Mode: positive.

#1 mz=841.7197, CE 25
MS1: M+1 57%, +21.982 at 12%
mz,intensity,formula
86.0974,51,C5H12N+
125.0006,29,
184.0742,999,C5H15NO4P+
Call: Level 3: SM 44:2;O2 | C49H97N2O6P | [M+H]+. Eluted at 806 s.

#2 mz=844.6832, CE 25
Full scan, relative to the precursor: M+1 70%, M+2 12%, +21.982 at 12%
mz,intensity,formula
86.0973,40,
125.0007,24,
184.0742,999,C5H15NO4P+
844.6841,72,precursor
Call: Likely formula C48H94NO8P ([M+H]+, ion C48H95NO8P+). Class: Glycerophospholipids. Eluted at 808 s.

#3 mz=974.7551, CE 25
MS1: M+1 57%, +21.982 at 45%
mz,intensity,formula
252.2697,87,C17H34N+
264.2697,999,C18H34N+
282.2803,119,
292.3015,22,
368.3911,20,
602.6270,32,C41H80NO+
614.6267,113,
616.6442,26,
632.6370,346,
956.7433,82,
Call: Lipid Hex2Cer 18:1;O2/24:0 (C54H103NO13, [M+H]+), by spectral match. Double-bond positions are not determined. Compound class: dihexosylceramide. Eluted at 808 s.

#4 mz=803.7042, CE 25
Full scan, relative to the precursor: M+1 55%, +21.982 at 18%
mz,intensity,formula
86.0974,41,C5H12N+
125.0008,25,
184.0742,999,C5H15NO4P+
Call: Likely formula C46H95N2O6P ([M+H]+, ion C46H96N2O6P+). Class: Sphingolipids. Eluted at 811 s.

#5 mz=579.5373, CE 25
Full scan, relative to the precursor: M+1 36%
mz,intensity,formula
81.0709,118,C6H9+
83.0865,89,C6H11+
85.1021,120,C6H13+
95.0864,172,C7H11+
97.1021,85,C7H13+
109.1021,107,C8H13+
123.1176,65,C9H15+
239.2380,66,C16H31O+
267.2690,45,
579.5370,999,precursor
Call: Ion formula C37H71O4+; adduct and structure open. Class: Glycerolipids. Eluted at 812 s.

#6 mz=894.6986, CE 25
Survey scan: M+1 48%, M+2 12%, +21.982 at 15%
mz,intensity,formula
86.0973,50,C5H12N+
125.0005,25,
184.0741,999,C5H15NO4P+
894.6984,73,precursor
Call: Likely formula C52H96NO8P ([M+H]+, ion C52H97NO8P+). Class: Glycerophospholipids. Eluted at 812 s.

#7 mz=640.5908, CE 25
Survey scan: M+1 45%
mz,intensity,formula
81.0708,54,C6H9+
83.0864,58,C6H11+
95.0864,89,C7H11+
97.1021,63,C7H13+
109.1020,63,C8H13+
313.2734,65,
339.2906,999,
341.3062,996,
367.3217,48,
605.5532,855,C39H73O4+ (H2O + NH3 lost)
Call: Head-group and chain ions give diacylglycerol: DG 18:0_18:1, C39H74O5, [M+NH4]+. Chain lengths come from the fragments; sn-positions and double-bond positions are open. Eluted at 813 s.

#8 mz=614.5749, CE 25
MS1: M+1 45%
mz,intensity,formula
81.0707,53,C6H9+
85.1024,57,C6H13+
95.0865,89,C7H11+
97.1022,58,C7H13+
109.1023,64,C8H13+
123.1178,41,C9H15+
239.2383,45,C16H31O+
313.2747,958,
341.3063,999,
579.5369,937,
Call: Head-group and chain ions give diacylglycerol: DG 16:0_18:0, C37H72O5, [M+NH4]+. Branching and the place of the chain on the backbone are not determined. Eluted at 813 s.

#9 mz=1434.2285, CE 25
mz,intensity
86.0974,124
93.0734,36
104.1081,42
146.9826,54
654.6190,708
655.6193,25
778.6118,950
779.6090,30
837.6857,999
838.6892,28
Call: No annotation. Eluted at 814 s.

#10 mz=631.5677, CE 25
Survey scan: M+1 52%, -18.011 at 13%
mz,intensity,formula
81.0708,132,C6H9+
83.0865,133,C6H11+
95.0864,175,C7H11+
97.1020,114,C7H13+
109.1020,106,C8H13+
121.1019,83,
135.1175,93,C10H15+
265.2526,67,
293.2849,74,
631.5682,999,precursor
Call: Ion formula C41H75O4+; adduct and structure open. Class: Glycerolipids. Eluted at 814 s.

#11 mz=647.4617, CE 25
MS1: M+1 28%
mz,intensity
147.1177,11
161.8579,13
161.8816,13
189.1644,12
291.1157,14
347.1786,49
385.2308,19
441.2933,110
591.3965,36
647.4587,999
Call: Not annotated. Eluted at 814 s.

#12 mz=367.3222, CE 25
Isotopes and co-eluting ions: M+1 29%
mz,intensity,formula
81.0709,105,C6H9+
83.0865,113,C6H11+
95.0865,121,C7H11+
97.1021,105,C7H13+
109.1021,74,C8H13+
111.1176,45,C8H15+
121.1020,70,
135.1174,67,C10H15+
293.2850,65,
367.3221,999,precursor
Call: Ion formula C23H43O3+; adduct and structure open. Class: Glycerolipids. Eluted at 814 s.

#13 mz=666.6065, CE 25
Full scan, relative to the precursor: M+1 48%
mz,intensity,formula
81.0707,68,C6H9+
83.0863,72,C6H11+
95.0863,74,C7H11+
97.1021,62,C7H13+
109.1022,54,C8H13+
135.1177,55,C10H15+
265.2530,70,
339.2903,999,
367.3217,898,
631.5686,720,C41H75O4+ (H2O + NH3 lost)
Call: [M+NH4]+ of DG 18:1_20:1, C41H76O5 (rule-based lipid annotation). Chain lengths come from the fragments; sn-positions and double-bond positions are open. Eluted at 817 s.

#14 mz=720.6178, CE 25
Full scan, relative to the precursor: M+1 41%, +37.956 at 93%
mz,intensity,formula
81.0708,110,C6H9+
85.0658,109,C5H9O+
109.1020,117,C8H13+
184.0748,111,
265.2534,83,
421.3331,999,C26H45O4+
423.3479,865,
449.3651,90,C28H49O4+
465.3960,83,C29H53O4+
601.5207,650,
Call: triacylglycerol; TG 41:3; C44H78O6; [M+NH4]+. Eluted at 820 s.

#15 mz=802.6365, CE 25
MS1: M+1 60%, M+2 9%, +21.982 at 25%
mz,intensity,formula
81.0707,28,
83.0868,31,
95.0866,58,C7H11+
97.1024,41,C7H13+
184.0743,353,C5H15NO4P+
185.0783,26,
226.7795,27,
321.3169,37,
661.6164,999,C43H81O4+
802.6245,41,
Call: Ion formula C45H89NO8P+; adduct and structure open. Class: Glycerophospholipids. Eluted at 821 s.

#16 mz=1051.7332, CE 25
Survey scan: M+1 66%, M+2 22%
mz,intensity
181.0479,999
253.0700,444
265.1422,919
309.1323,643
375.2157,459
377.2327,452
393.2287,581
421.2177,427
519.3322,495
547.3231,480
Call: No confident match or formula. Eluted at 823 s.

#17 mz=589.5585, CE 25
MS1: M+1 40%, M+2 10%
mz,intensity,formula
81.0709,47,C6H9+
83.0865,51,C6H11+
85.1021,831,C6H13+
95.0863,83,C7H11+
97.1018,46,C7H13+
99.1177,86,C7H15+
109.1020,50,C8H13+
113.1331,66,C8H17+
263.2382,53,C18H31O+
589.5587,999,precursor
Call: Tentative composition C39H73O3+. Another ion of the same compound would help confirm this. Eluted at 824 s.

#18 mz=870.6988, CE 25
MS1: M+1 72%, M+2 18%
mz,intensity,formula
86.0975,41,C5H12N+
125.0004,24,
184.0742,999,C5H15NO4P+
870.7021,66,precursor
Call: Likely formula C50H96NO8P ([M+H]+, ion C50H97NO8P+). Class: Glycerophospholipids. Eluted at 827 s.

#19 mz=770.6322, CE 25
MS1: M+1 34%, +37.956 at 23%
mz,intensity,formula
81.0708,83,C6H9+
85.1020,165,C6H13+
95.0864,126,C7H11+
109.1022,77,C8H13+
113.0968,226,C7H13O+
311.2382,86,
425.3638,999,
497.3633,262,
623.5070,249,C41H67O4+
644.6003,81,
Call: [M+NH4]+ of TG 45:6, C48H80O6 (rule-based lipid annotation). Eluted at 830 s.

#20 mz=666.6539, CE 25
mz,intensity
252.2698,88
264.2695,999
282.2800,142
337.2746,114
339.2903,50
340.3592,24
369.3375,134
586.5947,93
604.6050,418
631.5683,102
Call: Not annotated. Eluted at 832 s.

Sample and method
MS platform: Thermo Q Exactive Plus Orbitrap
Method: positive mode, reversed phase C18
Run type: pooled QC
Sample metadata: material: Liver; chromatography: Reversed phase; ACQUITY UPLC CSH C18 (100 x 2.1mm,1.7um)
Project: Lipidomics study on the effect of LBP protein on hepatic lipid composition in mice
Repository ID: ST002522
